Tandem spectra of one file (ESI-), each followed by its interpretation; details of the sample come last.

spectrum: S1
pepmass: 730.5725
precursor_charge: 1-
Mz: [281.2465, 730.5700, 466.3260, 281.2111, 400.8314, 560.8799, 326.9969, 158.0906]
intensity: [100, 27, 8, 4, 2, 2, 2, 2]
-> C41H81NO7P-; most likely C41H82NO7P as [M-H]-. No structure assigned. Likely class: Glycerophospholipids. (p = 0.98). RT 12.4 min. CE 25.
Peak assignments: 281.2465 = C18H33O2-; 466.3260 = C23H49NO6P-; 730.5700 = C41H81NO7P- (precursor)

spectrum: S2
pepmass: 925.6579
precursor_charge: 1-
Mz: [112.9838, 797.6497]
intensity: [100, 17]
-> Ion formula C49H95N2NaO10P-; adduct and structure open. Another ion of the same compound would help confirm this. (p = 0.93). RT 12.4 min. CE 25.
Peak assignments: 112.9838 = C2H2NaO4-; 797.6497 = C46H90N2O6P- (loss of C3H5NaO4)

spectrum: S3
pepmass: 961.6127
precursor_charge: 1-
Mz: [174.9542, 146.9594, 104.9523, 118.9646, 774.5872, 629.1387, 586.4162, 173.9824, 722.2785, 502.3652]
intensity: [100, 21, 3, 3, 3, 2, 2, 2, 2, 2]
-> Unknown. RT 12.5 min. CE 25.

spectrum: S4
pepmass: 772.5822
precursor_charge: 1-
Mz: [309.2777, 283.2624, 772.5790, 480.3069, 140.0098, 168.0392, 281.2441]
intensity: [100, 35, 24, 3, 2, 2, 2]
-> PE 18:0_20:1, C43H84NO8P, [M-H]-; phosphatidylethanolamine by its class-specific fragments. Double-bond positions are not determined. RT 12.7 min. CE 25.
Peak assignments: 283.2624 = C18H35O2-; 309.2777 = C20H37O2-; 772.5790 = C43H83NO8P- (precursor)

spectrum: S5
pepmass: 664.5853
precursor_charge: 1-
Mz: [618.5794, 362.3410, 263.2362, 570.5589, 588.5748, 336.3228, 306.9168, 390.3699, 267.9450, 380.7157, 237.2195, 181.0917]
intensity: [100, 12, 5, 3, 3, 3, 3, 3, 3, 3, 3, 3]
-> Ion formula C41H78NO5-; adduct and structure open. (p = 1.00). RT 12.7 min. CE 25.
Peak assignments: 263.2362 = C18H31O-; 362.3410 = C24H44NO-; 618.5794 = C40H76NO3- (loss of CH2O2)

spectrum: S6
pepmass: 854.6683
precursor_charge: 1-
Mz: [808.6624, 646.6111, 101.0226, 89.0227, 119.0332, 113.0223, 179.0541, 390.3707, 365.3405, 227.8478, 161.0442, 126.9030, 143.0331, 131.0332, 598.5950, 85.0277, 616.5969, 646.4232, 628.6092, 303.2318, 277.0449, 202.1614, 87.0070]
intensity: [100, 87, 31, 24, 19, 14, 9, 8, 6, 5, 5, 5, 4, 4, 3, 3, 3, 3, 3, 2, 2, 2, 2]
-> Ion formula C49H92NO10-; adduct and structure open. (p = 1.00). RT 12.8 min. CE 25.
Peak assignments: 119.0332 = C4H7O4-; 143.0331 = C6H7O4-; 161.0442 = C6H9O5-; 179.0541 = C6H11O6-; 365.3405 = C24H45O2-; 390.3707 = C26H48NO-; 646.6111 = C42H80NO3-; 808.6624 = C48H90NO8- (loss of CH2O2)

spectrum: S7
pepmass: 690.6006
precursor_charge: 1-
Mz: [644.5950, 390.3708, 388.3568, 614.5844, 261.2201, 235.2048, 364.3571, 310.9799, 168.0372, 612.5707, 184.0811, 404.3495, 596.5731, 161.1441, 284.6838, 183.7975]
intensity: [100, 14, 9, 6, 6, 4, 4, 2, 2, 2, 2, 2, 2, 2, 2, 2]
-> Ion formula C43H80NO5-; adduct and structure open. (p = 1.00). RT 12.8 min. CE 25.
Peak assignments: 261.2201 = C18H29O-; 390.3708 = C26H48NO-; 614.5844 = C41H76NO2- (loss of C2H4O3); 644.5950 = C42H78NO3- (loss of CH2O2)

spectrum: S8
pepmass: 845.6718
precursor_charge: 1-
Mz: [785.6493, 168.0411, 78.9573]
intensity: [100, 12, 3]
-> C47H94N2O8P-; most likely C46H93N2O6P as [M+HCOO]-. No structure assigned. Likely class: Sphingolipids. (p = 0.91). RT 13.0 min. CE 25.
Peak assignments: 168.0411 = C4H11NO4P-; 785.6493 = C45H90N2O6P- (loss of C2H4O2)

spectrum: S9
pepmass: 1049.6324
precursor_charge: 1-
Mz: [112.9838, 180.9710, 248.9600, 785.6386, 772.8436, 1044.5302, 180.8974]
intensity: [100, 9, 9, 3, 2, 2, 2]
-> Not annotated. RT 13.0 min. CE 25.

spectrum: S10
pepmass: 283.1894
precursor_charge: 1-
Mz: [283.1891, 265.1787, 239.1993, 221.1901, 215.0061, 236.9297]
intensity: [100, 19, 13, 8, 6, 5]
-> C16H27O4-; most likely C16H28O4 as [M-H]-. No structure assigned. (p = 0.91). RT 13.1 min. CE 25.
Peak assignments: 221.1901 = C15H25O- (loss of CH2O3); 239.1993 = C15H27O2- (loss of CO2); 265.1787 = C16H25O3- (loss of H2O); 283.1891 = C16H27O4- (precursor)

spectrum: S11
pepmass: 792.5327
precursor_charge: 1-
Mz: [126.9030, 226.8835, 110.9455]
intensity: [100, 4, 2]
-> No confident match or formula. RT 13.2 min. CE 25.

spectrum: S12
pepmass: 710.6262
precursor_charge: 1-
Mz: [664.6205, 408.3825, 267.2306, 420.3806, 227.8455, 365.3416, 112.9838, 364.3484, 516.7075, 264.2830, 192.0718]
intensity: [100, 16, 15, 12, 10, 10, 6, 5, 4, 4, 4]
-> Ion formula C43H84NO6-; adduct and structure open. Likely class: Sphingolipids. (p = 1.00). RT 13.2 min. CE 25.
Peak assignments: 267.2306 = C17H31O2-; 408.3825 = C26H50NO2-; 420.3806 = C27H50NO2-; 664.6205 = C42H82NO4- (loss of CH2O2)

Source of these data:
Species: Mus musculus
Instrument: Thermo Q Exactive Plus Orbitrap
Study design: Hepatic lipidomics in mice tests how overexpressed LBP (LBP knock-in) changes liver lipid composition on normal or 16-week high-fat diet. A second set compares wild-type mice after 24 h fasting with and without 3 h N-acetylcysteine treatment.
Time: 16 weeks
Material: liver
Treatment: high-fat diet
Method: negative mode, reversed phase C18
Genotype: wild type
Project: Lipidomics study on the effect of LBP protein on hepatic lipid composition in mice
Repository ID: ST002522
